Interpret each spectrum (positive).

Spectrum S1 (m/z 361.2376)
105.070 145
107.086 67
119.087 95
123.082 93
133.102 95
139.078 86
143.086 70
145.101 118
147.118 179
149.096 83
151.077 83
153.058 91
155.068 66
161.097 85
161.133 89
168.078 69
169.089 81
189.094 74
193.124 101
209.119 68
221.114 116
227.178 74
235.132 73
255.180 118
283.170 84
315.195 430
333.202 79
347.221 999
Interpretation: Composition C22H33O4+; not identified further. Estimated probability 0.94. RT = 213 s.
Peak formulas, by exact mass: 105.070 C8H9+; 107.086 C8H11+; 133.102 C10H13+; 143.086 C11H11+; 145.101 C11H13+; 147.118 C11H15+; 149.096 C10H13O+; 161.097 C11H13O+; 161.133 C12H17+; 227.178 C17H23+; 235.132 C14H19O3+; 283.170 C19H23O2+ (C3H10O2 lost); 315.195 C20H27O3+ (C2H6O lost); 347.221 C21H31O4+ (CH2 lost)

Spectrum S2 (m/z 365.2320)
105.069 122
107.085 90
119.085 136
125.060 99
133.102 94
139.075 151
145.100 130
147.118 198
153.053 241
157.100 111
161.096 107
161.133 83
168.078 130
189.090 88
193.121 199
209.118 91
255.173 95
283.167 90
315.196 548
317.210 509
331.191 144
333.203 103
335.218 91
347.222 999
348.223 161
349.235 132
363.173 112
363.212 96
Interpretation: Best ion formula, uncertain: C21H33O5+. Estimated probability 0.85. RT = 222 s.
Peak formulas, by exact mass: 105.069 C8H9+; 107.085 C8H11+; 119.085 C9H11+; 125.060 C7H9O2+; 133.102 C10H13+; 139.075 C8H11O2+; 145.100 C11H13+; 161.096 C11H13O+; 161.133 C12H17+; 168.078 C9H12O3+•; 193.121 C12H17O2+; 209.118 C12H17O3+; 255.173 C18H23O+; 283.167 C19H23O2+ (C2H10O3 lost); 315.196 C20H27O3+ (CH6O2 lost); 317.210 C20H29O3+ (CH4O2 lost); 331.191 C20H27O4+ (CH6O lost); 347.222 C21H31O4+ (H2O lost)

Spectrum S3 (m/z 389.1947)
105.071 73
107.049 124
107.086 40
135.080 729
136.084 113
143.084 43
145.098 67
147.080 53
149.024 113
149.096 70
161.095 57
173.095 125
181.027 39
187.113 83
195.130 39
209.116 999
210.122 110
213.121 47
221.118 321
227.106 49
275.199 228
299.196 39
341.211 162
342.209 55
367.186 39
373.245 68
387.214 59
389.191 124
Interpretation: C22H29O6+; most likely C22H28O6 as [M+H]+. No structure assigned. Likely class: Benzene and substituted derivatives. Estimated probability 0.92. RT = 221 s.
Peak formulas, by exact mass: 105.071 C8H9+; 107.049 C7H7O+; 135.080 C9H11O+; 143.084 C11H11+; 147.080 C10H11O+; 149.024 C8H5O3+; 149.096 C10H13O+; 161.095 C11H13O+; 187.113 C13H15O+; 209.116 C12H17O3+; 221.118 C13H17O3+; 227.106 C15H15O2+; 275.199 C18H27O2+; 389.191 C22H29O6+ precursor

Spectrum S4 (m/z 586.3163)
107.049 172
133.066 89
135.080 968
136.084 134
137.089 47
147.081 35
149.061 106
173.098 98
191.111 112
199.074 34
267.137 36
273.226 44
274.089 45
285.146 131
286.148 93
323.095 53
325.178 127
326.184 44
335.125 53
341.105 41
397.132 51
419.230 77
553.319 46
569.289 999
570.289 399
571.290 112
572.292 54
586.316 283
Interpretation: C36H44NO6+; most likely C36H40O6 as [M+NH4]+. No structure assigned. Likely class: Benzene and substituted derivatives. Estimated probability 0.95. RT = 364 s.
Peak formulas, by exact mass: 107.049 C7H7O+; 135.080 C9H11O+; 325.178 C21H25O3+; 335.125 C21H19O4+; 569.289 C36H41O6+ (NH3 lost); 586.316 C36H44NO6+ precursor
Chance of each structure for C36H40O6 [M+NH4]+: CC(C)(c1ccc(O)cc1)c1ccc(OCC(O)COc2ccc(C(C)(C)c3ccc(OCC4CO4)cc3)cc2)cc1 (0.34); CC1(C)c2ccc(cc2)OCC(O)COc2ccc(cc2)C(C)(C)c2ccc(cc2)OCC(O)COc2ccc1cc2 (0.24); not listed (0.42)

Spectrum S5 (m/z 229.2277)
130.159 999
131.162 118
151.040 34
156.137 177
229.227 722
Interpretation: C13H29N2O+; most likely C13H28N2O as [M+H]+. No structure assigned. Estimated probability 1.00. RT = 260 s.
Peak formulas, by exact mass: 130.159 C8H20N+ (C5H9NO lost); 229.227 C13H29N2O+ precursor
Chance of each structure for C13H28N2O [M+H]+: 1,1,3-tributylurea, CCCCNC(=O)N(CCCC)CCCC (0.14); not listed (0.86)

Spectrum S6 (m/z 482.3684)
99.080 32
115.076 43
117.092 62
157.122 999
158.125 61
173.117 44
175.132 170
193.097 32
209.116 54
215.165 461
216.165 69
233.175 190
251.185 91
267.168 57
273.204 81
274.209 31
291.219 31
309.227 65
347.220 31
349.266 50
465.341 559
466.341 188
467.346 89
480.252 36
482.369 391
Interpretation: C24H52NO8+; most likely C24H48O8 as [M+NH4]+. No structure assigned. Estimated probability 0.97. RT = 230 s.
Peak formulas, by exact mass: 115.076 C6H11O2+; 117.092 C6H13O2+; 157.122 C9H17O2+; 173.117 C9H17O3+; 175.132 C9H19O3+; 209.116 C12H17O3+; 215.165 C12H23O3+; 233.175 C12H25O4+; 251.185 C12H27O5+; 309.227 C15H33O6+; 465.341 C24H49O8+ (NH3 lost); 482.369 C24H52NO8+ precursor
Chance of each structure for C24H48O8 [M+NH4]+: CCC(C)(C)C(=O)OCCCOCCCOCCCOCCCOCCCOCCCO (0.10); C=CCOCC(C)OCC(C)OCC(C)OCC(C)OCC(C)OCC(C)OCC(C)O (in silico) (0.09); not listed (0.81)

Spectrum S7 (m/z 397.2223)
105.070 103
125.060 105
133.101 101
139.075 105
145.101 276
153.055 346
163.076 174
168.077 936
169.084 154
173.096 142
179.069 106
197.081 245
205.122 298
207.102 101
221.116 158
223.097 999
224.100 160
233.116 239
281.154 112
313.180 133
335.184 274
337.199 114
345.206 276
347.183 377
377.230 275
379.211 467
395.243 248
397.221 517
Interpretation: C21H33O7+; most likely C21H32O7 as [M+H]+. No structure assigned. Estimated probability 0.88. RT = 189 s.
Peak formulas, by exact mass: 105.070 C8H9+; 125.060 C7H9O2+; 133.101 C10H13+; 139.075 C8H11O2+; 145.101 C11H13+; 153.055 C8H9O3+; 163.076 C10H11O2+; 168.077 C9H12O3+•; 173.096 C12H13O+; 197.081 C10H13O4+; 205.122 C13H17O2+; 207.102 C12H15O3+; 221.116 C13H17O3+; 223.097 C12H15O4+; 233.116 C14H17O3+; 281.154 C19H21O2+; 313.180 C20H25O3+ (CH8O4 lost); 335.184 C19H27O5+ (C2H6O2 lost); 337.199 C19H29O5+ (C2H4O2 lost); 347.183 C20H27O5+ (CH6O2 lost); 379.211 C21H31O6+ (H2O lost); 397.221 C21H33O7+ precursor

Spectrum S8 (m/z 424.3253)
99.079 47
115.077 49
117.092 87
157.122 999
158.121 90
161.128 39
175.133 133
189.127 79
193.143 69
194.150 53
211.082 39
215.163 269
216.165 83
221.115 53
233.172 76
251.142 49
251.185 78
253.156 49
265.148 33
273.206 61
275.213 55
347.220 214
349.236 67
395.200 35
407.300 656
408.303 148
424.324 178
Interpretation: C21H46NO7+; most likely C21H42O7 as [M+NH4]+. No structure assigned. Estimated probability 0.91. RT = 211 s.
Peak formulas, by exact mass: 117.092 C6H13O2+; 157.122 C9H17O2+; 175.133 C9H19O3+; 189.127 C13H17O+; 193.143 C9H21O4+; 215.163 C12H23O3+; 251.185 C12H27O5+; 407.300 C21H43O7+ (NH3 lost); 424.324 C21H46NO7+ precursor
Chance of each structure for C21H42O7 [M+NH4]+: C=CCOCC(C)OCC(C)OCC(C)OCC(C)OCC(C)OCC(C)O (0.48); 1,5,9,13,17,21,25-heptaoxacyclooctacosane, C1COCCCOCCCOCCCOCCCOCCCOCCCOC1 (0.03); not listed (0.49)

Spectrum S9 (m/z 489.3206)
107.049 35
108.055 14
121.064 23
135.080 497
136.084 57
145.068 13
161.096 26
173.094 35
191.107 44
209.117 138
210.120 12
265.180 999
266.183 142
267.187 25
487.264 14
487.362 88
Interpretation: C29H45O6+; most likely C29H44O6 as [M+H]+. No structure assigned. Likely class: Benzene and substituted derivatives. Estimated probability 0.99. RT = 399 s.
Peak formulas, by exact mass: 135.080 C9H11O+; 191.107 C12H15O2+; 209.117 C12H17O3+; 265.180 C16H25O3+
Chance of each structure for C29H44O6 [M+H]+: CCCCOCC(O)COc1ccc(C(C)(C)c2ccc(OCC(O)COCCCC)cc2)cc1 (0.30); CC(C)COCC(O)COc1ccc(C(C)(C)c2ccc(OCC(O)COCC(C)C)cc2)cc1 (in silico) (0.08); not listed (0.62)

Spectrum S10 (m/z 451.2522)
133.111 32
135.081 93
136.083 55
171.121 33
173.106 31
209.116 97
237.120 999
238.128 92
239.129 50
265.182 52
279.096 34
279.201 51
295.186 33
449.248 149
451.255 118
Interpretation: No annotation. RT = 239 s

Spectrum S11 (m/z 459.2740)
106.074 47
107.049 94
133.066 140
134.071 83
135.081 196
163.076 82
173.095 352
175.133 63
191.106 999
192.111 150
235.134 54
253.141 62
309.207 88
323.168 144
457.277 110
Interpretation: C27H39O6+; most likely C27H38O6 as [M+H]+. No structure assigned. Likely class: Benzene and substituted derivatives. Estimated probability 0.96. RT = 322 s.
Peak formulas, by exact mass: 107.049 C7H7O+; 133.066 C9H9O+; 135.081 C9H11O+; 163.076 C10H11O2+; 173.095 C12H13O+; 175.133 C9H19O3+; 191.106 C12H15O2+; 235.134 C14H19O3+; 309.207 C18H29O4+
Chance of each structure for C27H38O6 [M+H]+: CCCCOCCOCC(O)COc1ccc(C(C)(C)c2ccc(OCC3CO3)cc2)cc1 (0.61); not listed (0.39)

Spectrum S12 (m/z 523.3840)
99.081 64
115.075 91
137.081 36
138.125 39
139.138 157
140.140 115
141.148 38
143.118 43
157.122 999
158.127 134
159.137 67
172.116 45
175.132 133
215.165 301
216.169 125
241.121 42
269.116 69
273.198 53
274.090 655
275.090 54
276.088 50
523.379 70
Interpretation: Composition C27H55O9+; not identified further. Another ion of the same compound would help confirm this. Estimated probability 0.96. RT = 257 s.
Peak formulas, by exact mass: 99.081 C6H11O+; 115.075 C6H11O2+; 157.122 C9H17O2+; 159.137 C9H19O2+; 175.132 C9H19O3+; 215.165 C12H23O3+; 241.121 C16H17O2+; 523.379 C27H55O9+ precursor

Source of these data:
Sample origin: Cyanobacteria
MS platform: maXis
Study: Cyanobacteria Plate 32 33 34
Repository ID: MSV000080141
